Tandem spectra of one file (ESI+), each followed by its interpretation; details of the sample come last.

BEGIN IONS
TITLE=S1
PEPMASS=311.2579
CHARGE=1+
79.0549 14 C6H7+
81.0705 93 C6H9+
83.0862 17 C6H11+
85.0655 8 C5H9O+
91.0548 10 C7H7+
93.0705 20 C7H9+
95.0861 100 C7H11+
97.0653 8 C6H9O+
97.1017 12 C7H13+
105.0703 11 C8H9+
107.0860 18 C8H11+
109.1016 54 C8H13+
119.0859 13 C9H11+
121.1015 38 C9H13+
123.1171 26 C9H15+
131.0857 9 C10H11+
133.1014 16 C10H13+
135.1170 25 C10H15+
137.1326 10 C10H17+
145.1014 7 C11H13+
147.1170 22 C11H15+
149.1326 10 C11H17+
161.1326 25 C12H17+
165.1276 10 C11H17O+
179.1431 11 C12H19O+
243.2109 10 C18H27+ (loss of CH8O3)
261.2215 22 C18H29O+ (loss of CH6O2)
279.2319 21 C18H31O2+ (loss of CH4O)
END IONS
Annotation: Composition C19H35O3+; not identified further. Retention 8.4 min.

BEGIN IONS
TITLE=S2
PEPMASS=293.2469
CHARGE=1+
79.0549 10 C6H7+
81.0705 100 C6H9+
83.0861 7 C6H11+
93.0704 13 C7H9+
95.0861 97 C7H11+
107.0860 12 C8H11+
109.1016 48 C8H13+
119.0859 7 C9H11+
121.1015 15 C9H13+
123.1171 29 C9H15+
131.0857 9 C10H11+
133.1014 7 C10H13+
135.1170 12 C10H15+
137.1326 15 C10H17+
145.1013 7 C11H13+
147.1169 6 C11H15+
149.1326 8 C11H17+
151.1119 8 C10H15O+
151.1483 6 C11H19+
159.1169 9 C12H15+
161.1326 6 C12H17+
163.1119 6 C11H15O+
173.1326 12
177.1276 6 C12H17O+
187.1482 6
243.2108 10 C18H27+ (loss of CH6O2)
261.2213 10 C18H29O+ (loss of CH4O)
293.2467 19 C19H33O2+ (precursor)
END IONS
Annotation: Ion C19H33O2+, likely [M+H]+ of C19H32O2; structure open. Class: Fatty Acyls. Retention 8.1 min.

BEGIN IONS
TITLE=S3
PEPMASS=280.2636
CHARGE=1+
79.0550 5 C6H7+
80.0503 1 C5H6N+
81.0706 10 C6H9+
82.0658 4 C5H8N+
82.0735 1
83.0863 4 C6H11+
86.0609 2 C4H8NO+
91.0549 3 C7H7+
93.0705 5 C7H9+
94.0659 2 C6H8N+
95.0862 11 C7H11+
96.0814 1 C6H10N+
97.1018 2 C7H13+
98.0608 2 C5H8NO+
100.0763 2 C5H10NO+
105.0705 2 C8H9+
107.0861 3 C8H11+
109.1018 5 C8H13+
119.0860 2 C9H11+
121.1015 3 C9H13+
122.0965 1 C8H12N+
123.1172 1 C9H15+
133.1016 3 C10H13+
135.1171 2 C10H15+
147.1168 1 C11H15+
250.2532 9 C17H32N+ (loss of CH2O)
262.2530 6 C18H32N+ (loss of H2O)
280.2638 100 C18H34NO+ (precursor)
END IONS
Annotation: Composition C18H34NO+; not identified further. Retention 8.3 min.

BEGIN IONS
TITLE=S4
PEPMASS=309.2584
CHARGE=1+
79.0550 2 C6H7+
81.0706 5 C6H9+
83.0862 2 C6H11+
93.0704 4 C7H9+
95.0861 5 C7H11+
105.0703 3 C8H9+
107.0860 6 C8H11+
109.1017 4 C8H13+
119.0859 4 C9H11+
121.1016 4 C9H13+
131.0858 2 C10H11+
133.1014 3 C10H13+
135.1171 3 C10H15+
145.1014 39 C11H13+
147.1170 7 C11H15+
149.1327 15 C11H17+
159.1171 5 C12H15+
161.1326 6 C12H17+
173.1326 2 C13H17+
175.1483 2 C13H19+
199.1484 8 C15H19+
201.1640 9 C15H21+
213.1640 7 C16H21+ (loss of C7H12)
215.1796 9 C16H23+ (loss of C7H10)
227.1796 8 C17H23+ (loss of C6H10)
277.2163 5
291.1960 2
309.2579 100 C23H33+ (precursor)
END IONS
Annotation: Composition C23H33+; not identified further. May be an in-source fragment. Retention 8.1 min.

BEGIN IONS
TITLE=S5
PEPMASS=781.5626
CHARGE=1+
81.0706 3
95.0860 3
107.0859 3
109.1016 3
119.0858 3
121.1014 3
145.1013 27 C11H13+
147.1169 4 C11H15+
149.1326 11 C11H17+
159.1170 3
161.1326 4
163.1483 3
199.1482 6 C15H19+
201.1639 6 C15H21+
213.1639 6 C16H21+
215.1795 8 C16H23+
227.1436 3
227.1791 4
245.1538 5 C16H21O2+
255.1745 4
259.1692 3
309.2577 100 C23H33+
319.2421 9 C24H31+
327.2680 4
337.2527 28 C24H33O+
355.2633 81 C24H35O2+
373.2739 88 C24H37O3+
391.2846 27 C24H39O4+
END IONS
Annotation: Composition C48H77O8+; not identified further. Class: Steroids and steroid derivatives. Retention 8.1 min.

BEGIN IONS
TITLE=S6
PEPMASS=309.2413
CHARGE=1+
79.0549 20 C6H7+
81.0706 36 C6H9+
83.0862 14 C6H11+
93.0705 33 C7H9+
95.0862 35 C7H11+
97.1017 15 C7H13+
99.0810 31 C6H11O+
105.0704 18 C8H9+
107.0861 34 C8H11+
109.1017 21 C8H13+
111.0809 14 C7H11O+
119.0859 16 C9H11+
121.1016 29 C9H13+
125.0966 21 C8H13O+
133.1015 21 C10H13+
135.1172 32 C10H15+
145.1014 13 C11H13+
147.1172 20 C11H15+
149.1325 19 C11H17+
151.1121 22 C10H15O+
161.1326 17 C12H17+
163.1120 13 C11H15O+
193.1225 20 C12H17O2+
259.2055 18 C18H27O+ (loss of CH6O2)
277.2164 100 C18H29O2+ (loss of CH4O)
291.1958 27
291.2322 14 C19H31O2+ (loss of H2O)
309.2426 23 C19H33O3+ (precursor)
END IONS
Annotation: Composition C19H33O3+; not identified further. Retention 8.4 min.

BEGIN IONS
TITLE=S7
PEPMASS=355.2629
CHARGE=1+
81.0706 9 C6H9+
93.0705 6 C7H9+
95.0863 9 C7H11+
105.0703 8 C8H9+
107.0860 9 C8H11+
109.1017 6 C8H13+
119.0860 7 C9H11+
121.1016 8 C9H13+
131.0857 5 C10H11+
133.1014 8 C10H13+
135.1170 6 C10H15+
145.1014 10 C11H13+
147.1171 10 C11H15+
157.1013 4 C12H13+
159.1170 14 C12H15+
161.1328 8 C12H17+
173.1327 6 C13H17+
185.1326 6 C14H17+
199.1485 8 C15H19+
209.1332 4 C16H17+
213.1640 12 C16H21+
227.1788 6 C17H23+
245.1540 7 C16H21O2+
255.2106 5 C19H27+
259.1695 5 C17H23O2+ (loss of C7H12)
319.2407 5
337.2532 8 C24H33O+ (loss of H2O)
355.2635 100 C24H35O2+ (precursor)
END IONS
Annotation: Composition C24H35O2+; not identified further. Class: Steroids and steroid derivatives. Retention 8.4 min.

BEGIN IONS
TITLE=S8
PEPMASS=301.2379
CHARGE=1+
79.0549 7 C6H7+
81.0706 40 C6H9+
83.0862 9 C6H11+
93.0705 10 C7H9+
95.0861 49 C7H11+
97.1017 16 C7H13+
107.0860 13 C8H11+
109.1016 54 C8H13+
119.0859 6 C9H11+
121.1015 16 C9H13+
123.1171 25 C9H15+
125.0964 14 C8H13O+
133.1015 11 C10H13+
135.1170 16 C10H15+
137.0963 6 C9H13O+
137.1326 5 C10H17+
145.1013 7 C11H13+
147.1171 5 C11H15+
149.1327 9 C11H17+
151.1119 6 C10H15O+
159.1170 8 C12H15+
173.1328 6
195.1383 5
205.1952 8 C15H25+ (loss of C2H8O4)
215.1797 25 C16H23+ (loss of CH10O4)
233.1902 30 C16H25O+ (loss of CH8O3)
251.2007 100 C16H27O2+ (loss of CH6O2)
269.2112 24 C16H29O3+ (loss of CH4O)
END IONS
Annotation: Ion C17H33O4+, likely [M+H]+ of C17H32O4; structure open. Retention 8.2 min.
Possible structures for C17H32O4 [M+H]+ (probability): methyl 16-hydroxy-9-oxohexadecanoate, COC(=O)CCCCCCCC(=O)CCCCCCCO (0.49) | methyl 16-hydroxy-8-oxohexadecanoate, COC(=O)CCCCCCC(=O)CCCCCCCCO (0.05) | something else (0.46)

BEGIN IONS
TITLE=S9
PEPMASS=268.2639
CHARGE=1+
79.0550 3 C6H7+
81.0706 6 C6H9+
82.0658 2 C5H8N+
83.0497 1 C5H7O+
83.0863 4 C6H11+
85.1019 1 C6H13+
86.0607 2 C4H8NO+
93.0706 4 C7H9+
95.0861 6 C7H11+
96.0815 1 C6H10N+
97.0654 1 C6H9O+
97.1018 3 C7H13+
107.0861 3 C8H11+
109.1016 2 C8H13+
121.1016 3 C9H13+
123.1174 1 C9H15+
135.0807 1
135.1171 2 C10H15+
136.0621 1
169.0519 2
189.0435 2
215.1192 2
224.1247 2
233.1302 1
238.2532 14 C16H32N+ (loss of CH2O)
250.2531 11 C17H32N+ (loss of H2O)
251.2373 1 C17H31O+ (loss of NH3)
268.2638 100 C17H34NO+ (precursor)
END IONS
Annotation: Composition C17H34NO+; not identified further. Retention 8.3 min.

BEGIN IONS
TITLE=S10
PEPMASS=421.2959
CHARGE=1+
81.0706 26 C6H9+
93.0705 22 C7H9+
95.0861 36 C7H11+
105.0704 21 C8H9+
107.0860 26 C8H11+
109.1016 22 C8H13+
119.0859 22 C9H11+
121.1015 23 C9H13+
133.1015 26 C10H13+
135.1170 40 C10H15+
145.1013 27 C11H13+
147.1170 49 C11H15+
149.0963 88 C10H13O+
157.1014 25 C12H13+
159.1170 37 C12H15+
161.1327 26 C12H17+
163.1118 20 C11H15O+
173.1326 19 C13H17+
175.1120 19 C12H15O+
177.1276 18 C12H17O+
189.1276 30 C13H17O+
335.2371 37 C24H31O+ (loss of CH10O4)
343.2634 47 C23H35O2+ (loss of C2H6O3)
353.2477 100 C24H33O2+ (loss of CH8O3)
371.2582 40 C24H35O3+ (loss of CH6O2)
385.2736 59 C25H37O3+ (loss of 2 H2O)
403.2834 67 C25H39O4+ (loss of H2O)
421.3008 20 C25H41O5+ (precursor)
END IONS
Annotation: C25H41O5+ fits the precursor and fragments; [M+H]+ of C25H40O5. Structure not assigned. Retention 8.2 min.

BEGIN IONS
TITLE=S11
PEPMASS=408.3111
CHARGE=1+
81.0705 3 C6H9+
95.0861 3 C7H11+
107.0860 4 C8H11+
109.1016 4 C8H13+
119.0859 3 C9H11+
121.1015 3 C9H13+
133.1014 3 C10H13+
145.1013 31 C11H13+
147.1169 5 C11H15+
149.1327 11 C11H17+
159.1169 4 C12H15+
161.1326 4 C12H17+
199.1483 7 C15H19+
201.1639 6 C15H21+
213.1640 6 C16H21+
215.1796 9 C16H23+
227.1436 3
227.1792 5
245.1538 6
255.1745 4
259.1693 3
309.2578 100 C23H33+ (loss of CH9NO4)
319.2420 9
327.2681 4
337.2528 26 C24H33O+ (loss of H9NO3)
355.2633 77 C24H35O2+ (loss of 2 H2O + NH3)
373.2739 71 C24H37O3+ (loss of H2O + NH3)
391.2844 18 C24H39O4+ (loss of NH3)
END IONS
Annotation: Formula C24H38O4, ion [M+NH4]+. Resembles 12-Ketolithocholic acid (CC(CCC(=O)O)C1CCC2C3CCC4CC(O)CCC4(C)C3CC(=O)C12C) but not peak for peak; possibly an isomer. Retention 8.1 min.

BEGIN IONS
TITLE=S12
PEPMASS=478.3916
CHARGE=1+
81.0706 8
88.1127 100 C5H14N+
95.0862 11 C7H11+
105.0704 7 C8H9+
107.0861 6 C8H11+
109.1017 8 C8H13+
119.0860 9 C9H11+
121.1015 7 C9H13+
133.1013 9 C10H13+
135.1171 7 C10H15+
145.1013 8 C11H13+
147.1171 11 C11H15+
149.1326 6 C11H17+
159.1172 16 C12H15+
161.1327 18 C12H17+
170.1542 31 C10H20NO+
173.1326 8 C13H17+
175.1483 8 C13H19+
177.1276 6 C12H17O+
199.1485 10 C15H19+
213.1640 9 C16H21+
250.2169 8 C16H28NO+
319.2422 7
337.2529 17
424.3581 35 C29H46NO+ (loss of 3 H2O)
442.3686 57 C29H48NO2+ (loss of 2 H2O)
460.3806 29 C29H50NO3+ (loss of H2O)
478.3949 73 C29H52NO4+ (precursor)
END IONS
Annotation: Level 3: related to the [M+H]+ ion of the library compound, CC(CCC(=O)OCC(C)(C)N)C1CCC2C3C(O)C(O)C4CC(O)CCC4(C)C3CCC12C, with +CH2 -O (-1.9793 Da). So [M+H]+ of C29H51NO4. The link is tentative. Retention 8.1 min.

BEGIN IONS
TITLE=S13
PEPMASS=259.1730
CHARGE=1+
79.0552 6 C6H7+
81.0707 16 C6H9+
83.0863 18 C6H11+
91.0551 7 C7H7+
93.0706 13 C7H9+
95.0862 27 C7H11+
97.1017 18 C7H13+
105.0709 8 C8H9+
107.0865 8 C8H11+
109.1020 12 C8H13+
111.1178 7 C8H15+
121.1014 16 C9H13+
131.0866 7 C10H11+
133.1022 10 C10H13+
135.1175 10 C10H15+
139.1124 6 C9H15O+
145.1019 10 C11H13+
147.1177 7 C11H15+
159.1171 6 C12H15+
163.1126 10 C11H15O+ (loss of C3H12OS)
185.1334 6
191.1069 6
227.1291 8
231.1789 7 C13H27OS+ (loss of CO)
241.1623 6 C14H25OS+ (loss of H2O)
241.1962 10
245.1393 16
259.1737 100 C14H27O2S+ (precursor)
END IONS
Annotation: Composition C14H27O2S+; not identified further. Retention 8.3 min.

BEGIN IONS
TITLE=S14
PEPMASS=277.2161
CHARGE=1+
79.0550 12 C6H7+
81.0706 19 C6H9+
83.0862 6 C6H11+
91.0549 9 C7H7+
93.0705 28 C7H9+
95.0862 17 C7H11+
99.0810 7 C6H11O+
105.0705 9 C8H9+
107.0861 20 C8H11+
109.1017 10 C8H13+
111.0810 5 C7H11O+
119.0860 13 C9H11+
121.1016 22 C9H13+
133.1015 12 C10H13+
135.1171 20 C10H15+
145.1014 6 C11H13+
147.1171 11 C11H15+
149.1327 14 C11H17+
151.1120 5 C10H15O+
161.1325 9 C12H17+
163.1122 10 C11H15O+
163.1482 8 C12H19+
171.1167 6
179.1432 5 C12H19O+ (loss of C6H10O)
185.1326 4
241.1954 7 C18H25+ (loss of 2 H2O)
259.2061 14 C18H27O+ (loss of H2O)
277.2163 100 C18H29O2+ (precursor)
END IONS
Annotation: Composition C18H29O2+; not identified further. Retention 8.4 min.

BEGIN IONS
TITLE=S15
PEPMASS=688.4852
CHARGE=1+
103.0759 16 C5H11O2+
117.0915 10 C6H13O2+
131.0706 100 C6H11O3+
175.1332 4 C9H19O3+
189.1125 6 C9H17O4+
247.1545 2
END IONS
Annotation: Ion C33H70NO13+, likely [M+NH4]+ of C33H66O13; structure open. Retention 8.2 min.
Possible structures for C33H66O13 [M+NH4]+ (probability): CC(O)COC(C)COC(C)COC(C)COC(C)COC(C)COC(C)COC(C)COC(C)COC(C)COC(C)C(=O)O (in silico) (0.12) | CC(O)COC(C)COC(C)COC(C)COC(C)COC(C)COC(C)COC(C)COC(C)COC(C)COCCC(=O)O (0.06) | something else (0.82)

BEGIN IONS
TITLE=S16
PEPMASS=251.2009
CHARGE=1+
79.0550 20 C6H7+
81.0706 74 C6H9+
83.0864 11 C6H11+
93.0706 27 C7H9+
95.0862 87 C7H11+
97.1020 13 C7H13+
105.0702 9 C8H9+
107.0862 21 C8H11+
109.1017 86 C8H13+
111.0809 8 C7H11O+
119.0856 13 C9H11+
121.1015 31 C9H13+
123.1172 29 C9H15+
125.0963 8 C8H13O+
131.0856 14 C10H11+
133.1014 17 C10H13+
135.0807 13 C9H11O+
135.1172 22 C10H15+
137.0965 11 C9H13O+
145.1014 16
147.1172 9 C11H15+
149.1329 11 C11H17+
151.1122 8 C10H15O+
159.1169 16
173.1325 11 C13H17+ (loss of C3H10O2)
215.1798 24 C16H23+ (loss of 2 H2O)
233.1903 33 C16H25O+ (loss of H2O)
251.2009 100 C16H27O2+ (precursor)
END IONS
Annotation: Composition C16H27O2+; not identified further. Retention 8.2 min.

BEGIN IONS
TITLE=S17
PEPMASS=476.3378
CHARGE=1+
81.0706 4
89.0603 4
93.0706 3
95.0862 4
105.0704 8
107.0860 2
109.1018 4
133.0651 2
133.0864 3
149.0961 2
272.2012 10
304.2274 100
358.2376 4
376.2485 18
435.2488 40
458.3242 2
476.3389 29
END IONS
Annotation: No confident match or formula. Retention 8.1 min.

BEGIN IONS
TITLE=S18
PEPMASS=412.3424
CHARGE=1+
81.0706 6 C6H9+
83.0861 3 C6H11+
93.0705 4 C7H9+
95.0861 5 C7H11+
97.1018 3 C7H13+
99.0810 4 C6H11O+
102.0919 10 C5H12NO+
107.0861 4 C8H11+
109.1017 6 C8H13+
114.1282 27 C7H16N+
121.1015 3 C9H13+
125.0965 4 C8H13O+
128.1073 8 C7H14NO+
139.1119 6 C9H15O+
156.1386 3 C9H18NO+
170.1905 20 C11H24N+
173.1174 4 C9H17O3+
193.1224 3 C12H17O2+
212.2011 36 C13H26NO+
226.2167 8 C14H28NO+
256.2274 8 C15H30NO2+
266.2115 11 C16H28NO2+
298.2379 51 C17H32NO3+
312.2538 3 C18H34NO3+
353.2472 3
371.2594 4
394.3326 6 C24H44NO3+ (loss of H2O)
412.3425 100 C24H46NO4+ (precursor)
END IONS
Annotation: Level 4: C24H46NO4+. Retention 8.4 min.

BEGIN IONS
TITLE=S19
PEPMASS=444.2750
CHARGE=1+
86.0971 41 C5H12N+
95.0861 2
121.1017 2
131.0858 23 C10H11+
132.1022 31 C6H14NO2+
133.1015 16 C10H13+
157.1014 3
239.1798 7 C18H23+
285.1852 100 C19H25O2+
316.1913 5 C19H26NO3+
398.2697 10 C25H36NO3+ (loss of CH2O2)
444.2766 19 C26H38NO5+ (precursor)
END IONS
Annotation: Ion C26H38NO5+, likely [M+H]+ of C26H37NO5; structure open. Retention 8.1 min.
Possible structures for C26H37NO5 [M+H]+ (probability): CCC(C)C(NC(=O)C(C)c1ccc2c(c1)CCC1C(C)(C(=O)O)CCCC21C)C(=O)O (in silico) (0.10) | something else (0.90)

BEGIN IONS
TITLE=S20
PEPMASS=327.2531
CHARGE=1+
79.0549 6 C6H7+
81.0705 14 C6H9+
83.0861 8 C6H11+
93.0705 12 C7H9+
95.0861 10 C7H11+
97.1017 9 C7H13+
99.0809 24 C6H11O+
107.0860 11 C8H11+
109.1016 12 C8H13+
119.0859 5 C9H11+
121.1015 9 C9H13+
125.0964 8 C8H13O+
127.1120 7 C8H15O+
133.1014 8 C10H13+
135.1170 13 C10H15+
141.1275 41 C9H17O+
145.1013 6 C11H13+
147.1169 5 C11H15+
151.1119 9 C10H15O+
153.1275 7 C10H17O+
161.1326 10 C12H17+
163.1118 12 C11H15O+
169.1224 20 C10H17O2+
179.1431 7 C12H19O+
259.2055 9 C18H27O+ (loss of CH8O3)
277.2162 62 C18H29O2+ (loss of CH6O2)
295.2268 100 C18H31O3+ (loss of CH4O)
309.2420 5 C19H33O3+ (loss of H2O)
END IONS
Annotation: Ion C19H35O4+, likely [M+H]+ of C19H34O4; structure open. Class: Fatty Acyls. Retention 8.5 min.
Possible structures for C19H34O4 [M+H]+ (probability): CCCCCC(=O)CCCC(=O)CCCCCCCC(=O)OC (in silico) (0.09) | methyl 9,12-dioxooctadecanoate, CCCCCCC(=O)CCC(=O)CCCCCCCC(=O)OC (0.07) | something else (0.84)

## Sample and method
Organism or sample type: Mus musculus
Acquired on: Q Exactive
Preparation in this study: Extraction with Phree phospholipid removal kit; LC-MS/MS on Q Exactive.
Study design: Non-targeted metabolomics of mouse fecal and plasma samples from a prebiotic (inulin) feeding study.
Treatment: inulin prebiotic
Material: feces
Extract: Phree phospholipid removal kit
Data set: Plasma and Fecal Samples
